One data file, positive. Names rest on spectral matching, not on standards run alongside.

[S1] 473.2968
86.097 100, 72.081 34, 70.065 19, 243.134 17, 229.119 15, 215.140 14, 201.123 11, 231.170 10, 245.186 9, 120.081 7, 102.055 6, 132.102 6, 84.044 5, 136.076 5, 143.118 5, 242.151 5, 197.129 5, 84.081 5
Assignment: The ion is C22H41N4O7+. tR 3.0 min.
Peak formulas, by exact mass: 245.186 C12H25N2O3+; 243.134 C11H19N2O4+; 242.151 C11H20N3O3+; 231.170 C11H23N2O3+; 229.119 C10H17N2O4+; 215.140 C10H19N2O3+; 201.123 C9H17N2O3+; 197.129 C10H17N2O2+; 143.118 C7H15N2O+; 136.076 C8H10NO+; 132.102 C6H14NO2+; 120.081 C8H10N+; 102.055 C4H8NO2+; 86.097 C5H12N+; 84.081 C5H10N+; 84.044 C4H6NO+; 72.081 C4H10N+; 70.065 C4H8N+

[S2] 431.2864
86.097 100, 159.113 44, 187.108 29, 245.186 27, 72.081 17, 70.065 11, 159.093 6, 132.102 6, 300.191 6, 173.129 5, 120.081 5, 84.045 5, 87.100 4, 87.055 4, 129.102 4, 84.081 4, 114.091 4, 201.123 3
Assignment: Likely formula C20H38N4O6 ([M+H]+, ion C20H39N4O6+). Likely class: Carboxylic acids and derivatives. tR 3.0 min.
Peak formulas, by exact mass: 245.186 C12H25N2O3+; 187.108 C8H15N2O3+; 173.129 C8H17N2O2+; 159.113 C7H15N2O2+; 132.102 C6H14NO2+; 129.102 C6H13N2O+; 120.081 C8H10N+; 87.055 C3H7N2O+; 86.097 C5H12N+; 84.081 C5H10N+; 84.045 C4H6NO+; 72.081 C4H10N+; 70.065 C4H8N+

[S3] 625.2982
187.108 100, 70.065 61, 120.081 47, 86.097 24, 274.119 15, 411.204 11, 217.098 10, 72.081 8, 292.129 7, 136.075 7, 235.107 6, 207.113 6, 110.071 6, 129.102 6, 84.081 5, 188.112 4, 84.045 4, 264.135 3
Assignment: Likely formula C31H40N6O8 ([M+H]+, ion C31H41N6O8+). Likely class: Polypeptides. tR 3.1 min.
Peak formulas, by exact mass: 411.204 C22H27N4O4+; 292.129 C14H18N3O4+; 274.119 C14H16N3O3+; 235.107 C12H15N2O3+; 217.098 C12H13N2O2+; 207.113 C11H15N2O2+; 187.108 C8H15N2O3+; 136.075 C8H10NO+; 129.102 C6H13N2O+; 120.081 C8H10N+; 110.071 C5H8N3+; 86.097 C5H12N+; 84.081 C5H10N+; 72.081 C4H10N+; 70.065 C4H8N+
Possible structures for C31H40N6O8 [M+H]+ (probability): 21% CC(NC(=O)C1CCCN1C(=O)C(Cc1ccccc1)NC(=O)CNC(=O)C(CO)NC(=O)C(N)Cc1ccccc1)C(=O)O (in silico); 79% something else

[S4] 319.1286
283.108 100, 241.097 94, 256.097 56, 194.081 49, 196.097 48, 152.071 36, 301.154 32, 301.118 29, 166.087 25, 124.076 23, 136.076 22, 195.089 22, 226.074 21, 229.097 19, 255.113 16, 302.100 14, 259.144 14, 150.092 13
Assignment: Likely formula C16H18N2O5 ([M+H]+, ion C16H19N2O5+). tR 3.1 min.
Peak formulas, by exact mass: 301.118 C16H17N2O4+; 283.108 C16H15N2O3+; 256.097 C15H14NO3+; 255.113 C15H15N2O2+; 241.097 C14H13N2O2+; 229.097 C13H13N2O2+; 226.074 C13H10N2O2+•; 196.097 C10H14NO3+; 195.089 C10H13NO3+•; 194.081 C10H12NO3+; 166.087 C9H12NO2+; 152.071 C8H10NO2+; 150.092 C9H12NO+; 136.076 C8H10NO+; 124.076 C7H10NO+
Possible structures for C16H18N2O5 [M+H]+ (probability): 14% C=CC1=C(C)C(=O)NC1(O)C=C1NC(=O)C(CCC(=O)O)=C1C; 4% C=CC1=C(C)C(O)(C=C2NC(=O)C(CCC(=O)O)=C2C)NC1=O; 4% C=CC1=C(C)C(=O)NC1=CC1(O)NC(=O)C(CCC(=O)O)=C1C; 78% something else

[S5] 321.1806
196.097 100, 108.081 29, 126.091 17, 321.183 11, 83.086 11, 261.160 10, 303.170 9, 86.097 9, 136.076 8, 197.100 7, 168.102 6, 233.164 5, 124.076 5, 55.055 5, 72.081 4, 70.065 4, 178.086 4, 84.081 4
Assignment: Best ion formula, uncertain: C17H25N2O4+. tR 3.1 min.
Peak formulas, by exact mass: 321.183 precursor; 303.170 C17H23N2O3+; 261.160 C15H21N2O2+; 233.164 C14H21N2O+; 196.097 C10H14NO3+; 168.102 C9H14NO2+; 136.076 C8H10NO+; 126.091 C7H12NO+; 124.076 C7H10NO+; 108.081 C7H10N+; 86.097 C5H12N+; 83.086 C6H11+; 72.081 C4H10N+; 70.065 C4H8N+; 55.055 C4H7+

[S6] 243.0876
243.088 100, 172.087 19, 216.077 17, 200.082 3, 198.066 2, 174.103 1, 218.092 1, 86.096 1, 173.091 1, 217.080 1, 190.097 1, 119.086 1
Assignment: Putatively lumichrome (C12H10N4O2, [M+H]+): c12nc3cc(C)c(C)cc3nc1nc(O)nc2O. Belongs to Pteridines and derivatives. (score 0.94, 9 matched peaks). tR 3.2 min.
Peak formulas, by exact mass: 243.088 precursor; 216.077 C11H10N3O2+; 200.082 C11H10N3O+; 198.066 C11H8N3O+; 172.087 C10H10N3+

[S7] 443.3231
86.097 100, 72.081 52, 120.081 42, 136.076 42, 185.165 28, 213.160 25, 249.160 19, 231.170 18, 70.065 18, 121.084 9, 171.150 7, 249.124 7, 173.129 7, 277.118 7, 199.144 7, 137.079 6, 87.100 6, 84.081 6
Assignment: Likely formula C22H42N4O5 ([M+H]+, ion C22H43N4O5+). Likely class: Polypeptides. tR 3.2 min.
Peak formulas, by exact mass: 231.170 C11H23N2O3+; 213.160 C11H21N2O2+; 199.144 C10H19N2O2+; 185.165 C10H21N2O+; 173.129 C8H17N2O2+; 171.150 C9H19N2O+; 136.076 C8H10NO+; 120.081 C8H10N+; 86.097 C5H12N+; 84.081 C5H10N+; 72.081 C4H10N+; 70.065 C4H8N+

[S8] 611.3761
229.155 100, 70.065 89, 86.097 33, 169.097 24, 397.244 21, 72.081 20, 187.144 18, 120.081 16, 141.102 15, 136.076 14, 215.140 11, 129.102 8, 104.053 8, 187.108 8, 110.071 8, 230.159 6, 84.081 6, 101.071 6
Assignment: Likely formula C29H50N6O8 ([M+H]+, ion C29H51N6O8+). Likely class: Polypeptides. tR 3.2 min.
Peak formulas, by exact mass: 397.244 C19H33N4O5+; 229.155 C11H21N2O3+; 215.140 C10H19N2O3+; 187.144 C9H19N2O2+; 187.108 C8H15N2O3+; 169.097 C8H13N2O2+; 141.102 C7H13N2O+; 136.076 C8H10NO+; 129.102 C6H13N2O+; 120.081 C8H10N+; 110.071 C5H8N3+; 101.071 C4H9N2O+; 86.097 C5H12N+; 84.081 C5H10N+; 72.081 C4H10N+; 70.065 C4H8N+

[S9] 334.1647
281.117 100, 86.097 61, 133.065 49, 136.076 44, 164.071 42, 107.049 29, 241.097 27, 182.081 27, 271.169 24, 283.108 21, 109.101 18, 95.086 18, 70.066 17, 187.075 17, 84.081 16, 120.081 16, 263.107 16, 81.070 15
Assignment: The ion is C18H24NO5+. tR 3.2 min.
Peak formulas, by exact mass: 281.117 C18H17O3+; 263.107 C18H15O2+; 187.075 C12H11O2+; 182.081 C9H12NO3+; 164.071 C9H10NO2+; 133.065 C9H9O+; 109.101 C8H13+; 107.049 C7H7O+; 95.086 C7H11+; 81.070 C6H9+

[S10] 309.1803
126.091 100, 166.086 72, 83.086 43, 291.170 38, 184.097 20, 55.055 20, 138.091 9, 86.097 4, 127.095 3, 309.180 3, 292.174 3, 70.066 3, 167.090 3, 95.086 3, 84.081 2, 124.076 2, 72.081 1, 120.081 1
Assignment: Ion C16H25N2O4+; neutral C16H24N2O4, RDBE 6; structure open. tR 3.2 min.
Peak formulas, by exact mass: 309.180 precursor; 291.170 C16H23N2O3+; 184.097 C9H14NO3+; 166.086 C9H12NO2+; 138.091 C8H12NO+; 126.091 C7H12NO+; 83.086 C6H11+; 55.055 C4H7+

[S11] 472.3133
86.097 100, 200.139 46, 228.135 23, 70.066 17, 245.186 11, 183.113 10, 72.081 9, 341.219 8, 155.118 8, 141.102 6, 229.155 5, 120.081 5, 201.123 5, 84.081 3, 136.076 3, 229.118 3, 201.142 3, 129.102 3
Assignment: Likely formula C22H41N5O6 ([M+H]+, ion C22H42N5O6+). tR 3.3 min.
Peak formulas, by exact mass: 341.219 C16H29N4O4+; 245.186 C12H25N2O3+; 229.155 C11H21N2O3+; 228.135 C10H18N3O3+; 201.123 C9H17N2O3+; 200.139 C9H18N3O2+; 183.113 C9H15N2O2+; 155.118 C8H15N2O+; 141.102 C7H13N2O+; 120.081 C8H10N+; 86.097 C5H12N+; 72.081 C4H10N+; 70.066 C4H8N+

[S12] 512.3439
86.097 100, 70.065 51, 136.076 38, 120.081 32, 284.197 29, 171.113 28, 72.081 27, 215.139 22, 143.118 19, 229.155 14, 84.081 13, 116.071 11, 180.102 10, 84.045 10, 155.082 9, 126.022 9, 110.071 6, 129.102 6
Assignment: Likely formula C25H45N5O6 ([M+H]+, ion C25H46N5O6+). tR 3.3 min.
Peak formulas, by exact mass: 284.197 C14H26N3O3+; 229.155 C11H21N2O3+; 215.139 C10H19N2O3+; 180.102 C10H14NO2+; 171.113 C8H15N2O2+; 155.082 C7H11N2O2+; 143.118 C7H15N2O+; 136.076 C8H10NO+; 129.102 C6H13N2O+; 120.081 C8H10N+; 116.071 C5H10NO2+; 110.071 C5H8N3+; 86.097 C5H12N+; 84.081 C5H10N+; 84.045 C4H6NO+; 72.081 C4H10N+; 70.065 C4H8N+

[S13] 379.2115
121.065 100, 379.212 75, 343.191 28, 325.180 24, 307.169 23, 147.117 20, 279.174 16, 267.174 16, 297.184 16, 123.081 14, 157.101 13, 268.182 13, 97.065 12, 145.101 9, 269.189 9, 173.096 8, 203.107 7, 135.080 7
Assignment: Likely formula C21H30O6 ([M+H]+, ion C21H31O6+). Likely class: Steroids and steroid derivatives. tR 3.3 min.
Peak formulas, by exact mass: 379.212 precursor; 343.191 C21H27O4+; 325.180 C21H25O3+; 307.169 C21H23O2+; 297.184 C20H25O2+; 279.174 C20H23O+; 269.189 C19H25O+; 268.182 C19H24O+•; 267.174 C19H23O+; 203.107 C13H15O2+; 173.096 C12H13O+; 157.101 C12H13+; 147.117 C11H15+; 145.101 C11H13+; 135.080 C9H11O+; 123.081 C8H11O+; 121.065 C8H9O+; 97.065 C6H9O+
Possible structures for C21H30O6 [M+H]+ (probability): 15% CC12CCC(=O)C=C1CCC1C2C(O)CC2(C)C1CCC2(O)C(=O)C(O)O; 8% 18-hydroxycortisol, CC12CCC(=O)C=C1CCC1C2C(O)CC2(CO)C1CCC2(O)C(=O)CO; 5% CC12CCC(=O)C=C1CC(O)C1C2C(O)CC2(C)C1CCC2(O)C(=O)CO; 5% CC12CCC(=O)C=C1CCC1C2C(O)CC23COC(O)(CO)C2(O)CCC13; 4% CC12CCC(=O)C=C1CCC1C2C(O)CC2(C)C(O)(C(=O)CO)CCC12O; 63% something else

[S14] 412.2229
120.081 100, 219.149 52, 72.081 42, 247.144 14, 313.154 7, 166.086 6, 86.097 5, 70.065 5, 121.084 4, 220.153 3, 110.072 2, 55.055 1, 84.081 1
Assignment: Likely formula C23H29N3O4 ([M+H]+, ion C23H30N3O4+). tR 3.3 min.
Peak formulas, by exact mass: 313.154 C18H21N2O3+; 247.144 C14H19N2O2+; 219.149 C13H19N2O+; 166.086 C9H12NO2+; 120.081 C8H10N+; 86.097 C5H12N+; 72.081 C4H10N+; 70.065 C4H8N+
Possible structures for C23H29N3O4 [M+H]+ (probability): 30% Val-Phe-Phe, CC(C)C(N)C(=O)NC(Cc1ccccc1)C(=O)NC(Cc1ccccc1)C(=O)O; 4% Phe-Val-Phe, CC(C)C(NC(=O)C(N)Cc1ccccc1)C(=O)NC(Cc1ccccc1)C(=O)O; 66% something else

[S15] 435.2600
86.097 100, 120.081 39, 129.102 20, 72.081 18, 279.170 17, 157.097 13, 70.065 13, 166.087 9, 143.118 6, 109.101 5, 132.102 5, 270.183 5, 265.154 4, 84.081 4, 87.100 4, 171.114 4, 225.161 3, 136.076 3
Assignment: Likely formula C22H34N4O5 ([M+H]+, ion C22H35N4O5+). Likely class: Polypeptides. tR 3.3 min.
Peak formulas, by exact mass: 279.170 C15H23N2O3+; 265.154 C14H21N2O3+; 166.087 C9H12NO2+; 157.097 C7H13N2O2+; 143.118 C7H15N2O+; 132.102 C6H14NO2+; 129.102 C6H13N2O+; 120.081 C8H10N+; 109.101 C8H13+; 86.097 C5H12N+; 84.081 C5H10N+; 72.081 C4H10N+; 70.065 C4H8N+
Possible structures for C22H34N4O5 [M+H]+ (probability): 14% CC(C)CC(NC(=O)CNC(=O)C(N)C(C)C)C(=O)NC(Cc1ccccc1)C(=O)O (in silico); 86% something else

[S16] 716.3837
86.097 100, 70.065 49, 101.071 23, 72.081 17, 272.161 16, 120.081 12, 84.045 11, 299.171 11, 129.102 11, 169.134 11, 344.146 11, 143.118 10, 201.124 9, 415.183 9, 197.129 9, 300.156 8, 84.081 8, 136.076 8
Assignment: Likely formula C31H53N7O12 ([M+H]+, ion C31H54N7O12+). Likely class: Carboxylic acids and derivatives. tR 3.3 min.
Peak formulas, by exact mass: 272.161 C12H22N3O4+; 201.124 C9H17N2O3+; 197.129 C10H17N2O2+; 169.134 C9H17N2O+; 143.118 C7H15N2O+; 136.076 C8H10NO+; 129.102 C6H13N2O+; 120.081 C8H10N+; 101.071 C4H9N2O+; 86.097 C5H12N+; 84.081 C5H10N+; 84.045 C4H6NO+; 72.081 C4H10N+; 70.065 C4H8N+

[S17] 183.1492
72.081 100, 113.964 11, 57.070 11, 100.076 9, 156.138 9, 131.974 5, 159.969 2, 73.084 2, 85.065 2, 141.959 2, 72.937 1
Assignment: The ion is C10H19N2O+. tR 3.3 min.
Peak formulas, by exact mass: 156.138 C9H18NO+; 100.076 C5H10NO+; 72.081 C4H10N+; 57.070 C4H9+

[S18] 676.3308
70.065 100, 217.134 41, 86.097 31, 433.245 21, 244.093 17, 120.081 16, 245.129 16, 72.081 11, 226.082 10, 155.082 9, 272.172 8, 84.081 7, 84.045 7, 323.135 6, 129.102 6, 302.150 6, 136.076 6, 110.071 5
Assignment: Likely formula C31H45N7O10 ([M+H]+, ion C31H46N7O10+). Likely class: Polypeptides. tR 3.3 min.
Peak formulas, by exact mass: 302.150 C16H20N3O3+; 272.172 C11H22N5O3+; 245.129 C14H17N2O2+; 244.093 C9H14N3O5+; 226.082 C9H12N3O4+; 217.134 C13H17N2O+; 155.082 C7H11N2O2+; 136.076 C8H10NO+; 129.102 C6H13N2O+; 120.081 C8H10N+; 110.071 C5H8N3+; 86.097 C5H12N+; 84.081 C5H10N+; 84.045 C4H6NO+; 72.081 C4H10N+; 70.065 C4H8N+

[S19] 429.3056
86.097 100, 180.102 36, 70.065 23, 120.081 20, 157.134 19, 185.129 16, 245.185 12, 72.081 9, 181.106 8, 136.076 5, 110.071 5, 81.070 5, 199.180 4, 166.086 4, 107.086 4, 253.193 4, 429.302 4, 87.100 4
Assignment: Likely formula C21H40N4O5 ([M+H]+, ion C21H41N4O5+). Likely class: Polypeptides. tR 3.3 min.
Peak formulas, by exact mass: 245.185 C12H25N2O3+; 199.180 C11H23N2O+; 185.129 C9H17N2O2+; 180.102 C10H14NO2+; 166.086 C9H12NO2+; 157.134 C8H17N2O+; 136.076 C8H10NO+; 120.081 C8H10N+; 110.071 C5H8N3+; 107.086 C8H11+; 86.097 C5H12N+; 81.070 C6H9+; 72.081 C4H10N+; 70.065 C4H8N+

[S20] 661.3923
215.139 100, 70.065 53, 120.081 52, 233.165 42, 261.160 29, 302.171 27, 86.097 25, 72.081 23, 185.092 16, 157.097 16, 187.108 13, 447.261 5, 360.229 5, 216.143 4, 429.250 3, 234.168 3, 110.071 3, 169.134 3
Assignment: Likely formula C33H52N6O8 ([M+H]+, ion C33H53N6O8+). Likely class: Polypeptides. tR 3.3 min.
Peak formulas, by exact mass: 447.261 C23H35N4O5+; 360.229 C20H30N3O3+; 302.171 C13H24N3O5+; 261.160 C15H21N2O2+; 233.165 C14H21N2O+; 215.139 C10H19N2O3+; 187.108 C8H15N2O3+; 185.092 C8H13N2O3+; 157.097 C7H13N2O2+; 120.081 C8H10N+; 86.097 C5H12N+; 72.081 C4H10N+; 70.065 C4H8N+
Possible structures for C33H52N6O8 [M+H]+ (probability): 14% CC(C)CC(NC(=O)C(N)Cc1ccccc1)C(=O)NC(C(=O)NC(CO)C(=O)N1CCCC1C(=O)NC(C(=O)O)C(C)C)C(C)C (in silico); 86% something else

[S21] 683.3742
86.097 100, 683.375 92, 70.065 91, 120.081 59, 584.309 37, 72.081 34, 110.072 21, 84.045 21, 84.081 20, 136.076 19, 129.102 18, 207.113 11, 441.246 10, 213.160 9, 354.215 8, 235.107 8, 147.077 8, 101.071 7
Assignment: Likely formula C33H52N6O8 ([M+Na]+, ion C33H52N6NaO8+). Likely class: Polypeptides. Another ion of the same compound would help confirm this. tR 3.3 min.
Peak formulas, by exact mass: 683.375 precursor; 584.309 C30H42N5O7+; 235.107 C12H15N2O3+; 213.160 C11H21N2O2+; 207.113 C11H15N2O2+; 147.077 C5H11N2O3+; 136.076 C8H10NO+; 129.102 C6H13N2O+; 120.081 C8H10N+; 110.072 C5H8N3+; 101.071 C4H9N2O+; 86.097 C5H12N+; 84.081 C5H10N+; 84.045 C4H6NO+; 72.081 C4H10N+; 70.065 C4H8N+

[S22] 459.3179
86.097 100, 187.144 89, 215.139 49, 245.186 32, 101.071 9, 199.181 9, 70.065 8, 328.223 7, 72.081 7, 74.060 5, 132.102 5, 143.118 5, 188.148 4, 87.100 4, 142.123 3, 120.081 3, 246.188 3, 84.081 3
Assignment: Likely formula C22H42N4O6 ([M+H]+, ion C22H43N4O6+). tR 3.4 min.
Peak formulas, by exact mass: 328.223 C16H30N3O4+; 245.186 C12H25N2O3+; 215.139 C10H19N2O3+; 199.181 C11H23N2O+; 187.144 C9H19N2O2+; 143.118 C7H15N2O+; 132.102 C6H14NO2+; 101.071 C4H9N2O+; 86.097 C5H12N+; 74.060 C3H8NO+; 72.081 C4H10N+; 70.065 C4H8N+

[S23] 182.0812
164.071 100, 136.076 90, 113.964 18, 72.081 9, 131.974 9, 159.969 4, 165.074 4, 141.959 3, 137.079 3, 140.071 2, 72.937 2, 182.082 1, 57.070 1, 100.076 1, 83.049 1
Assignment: The ion is C9H12NO3+. tR 3.4 min.
Peak formulas, by exact mass: 182.082 precursor; 164.071 C9H10NO2+; 136.076 C8H10NO+

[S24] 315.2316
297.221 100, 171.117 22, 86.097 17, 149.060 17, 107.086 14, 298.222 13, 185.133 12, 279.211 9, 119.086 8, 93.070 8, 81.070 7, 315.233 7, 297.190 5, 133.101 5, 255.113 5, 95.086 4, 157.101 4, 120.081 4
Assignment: C21H31O2+ fits the precursor and fragments; [M+H]+ of C21H30O2. Structure not assigned. tR 3.4 min.
Peak formulas, by exact mass: 315.233 precursor; 297.221 C21H29O+; 279.211 C21H27+; 185.133 C14H17+; 171.117 C13H15+; 157.101 C12H13+; 149.060 C9H9O2+; 133.101 C10H13+; 119.086 C9H11+; 107.086 C8H11+; 95.086 C7H11+; 93.070 C7H9+; 81.070 C6H9+

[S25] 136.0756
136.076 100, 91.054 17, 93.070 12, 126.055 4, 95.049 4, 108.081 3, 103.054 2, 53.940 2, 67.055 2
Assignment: The ion is C8H10NO+. tR 3.4 min.
Peak formulas, by exact mass: 136.076 precursor; 108.081 C7H10N+; 95.049 C6H7O+; 93.070 C7H9+; 91.054 C7H7+; 67.055 C5H7+

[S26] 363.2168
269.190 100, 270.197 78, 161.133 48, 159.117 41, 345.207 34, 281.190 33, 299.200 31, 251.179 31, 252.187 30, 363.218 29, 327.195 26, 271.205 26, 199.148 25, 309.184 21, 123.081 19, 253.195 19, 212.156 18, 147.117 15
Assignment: The ion is C21H31O5+. Likely class: Steroids and steroid derivatives. tR 3.4 min.
Peak formulas, by exact mass: 363.218 precursor; 345.207 C21H29O4+; 327.195 C21H27O3+; 299.200 C20H27O2+; 281.190 C20H25O+; 270.197 C19H26O+•; 269.190 C19H25O+; 253.195 C19H25+; 252.187 C19H24+•; 251.179 C19H23+; 212.156 C16H20+•; 199.148 C15H19+; 161.133 C12H17+; 159.117 C12H15+; 147.117 C11H15+; 123.081 C8H11O+

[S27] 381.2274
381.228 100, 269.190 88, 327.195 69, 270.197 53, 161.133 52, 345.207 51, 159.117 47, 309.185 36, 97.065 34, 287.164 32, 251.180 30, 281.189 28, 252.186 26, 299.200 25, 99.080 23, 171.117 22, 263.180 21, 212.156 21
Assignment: Level 4: C21H33O6+. tR 3.4 min.
Peak formulas, by exact mass: 381.228 precursor; 345.207 C21H29O4+; 327.195 C21H27O3+; 309.185 C21H25O2+; 299.200 C20H27O2+; 287.164 C18H23O3+; 281.189 C20H25O+; 270.197 C19H26O+•; 269.190 C19H25O+; 263.180 C20H23+; 252.186 C19H24+•; 251.180 C19H23+; 212.156 C16H20+•; 171.117 C13H15+; 161.133 C12H17+; 159.117 C12H15+; 99.080 C6H11O+; 97.065 C6H9O+

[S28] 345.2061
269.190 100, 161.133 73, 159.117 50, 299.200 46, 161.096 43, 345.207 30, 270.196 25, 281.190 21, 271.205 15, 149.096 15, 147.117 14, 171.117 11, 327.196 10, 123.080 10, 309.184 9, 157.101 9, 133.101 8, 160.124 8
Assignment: The ion is C21H29O4+. Likely class: Steroids and steroid derivatives. tR 3.4 min.
Peak formulas, by exact mass: 345.207 precursor; 327.196 C21H27O3+; 309.184 C21H25O2+; 299.200 C20H27O2+; 281.190 C20H25O+; 271.205 C19H27O+; 269.190 C19H25O+; 171.117 C13H15+; 161.133 C12H17+; 161.096 C11H13O+; 159.117 C12H15+; 157.101 C12H13+; 149.096 C10H13O+; 147.117 C11H15+; 133.101 C10H13+; 123.080 C8H11O+

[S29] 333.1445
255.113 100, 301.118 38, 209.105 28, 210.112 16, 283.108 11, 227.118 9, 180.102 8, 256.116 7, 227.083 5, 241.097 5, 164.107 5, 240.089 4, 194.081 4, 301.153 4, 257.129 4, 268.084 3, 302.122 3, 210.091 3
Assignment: Likely formula C17H20N2O5 ([M+H]+, ion C17H21N2O5+). tR 3.4 min.
Peak formulas, by exact mass: 301.118 C16H17N2O4+; 283.108 C16H15N2O3+; 255.113 C15H15N2O2+; 241.097 C14H13N2O2+; 227.118 C14H15N2O+; 210.112 C11H16NO3+; 209.105 C11H15NO3+•; 194.081 C10H12NO3+; 180.102 C10H14NO2+; 164.107 C10H14NO+
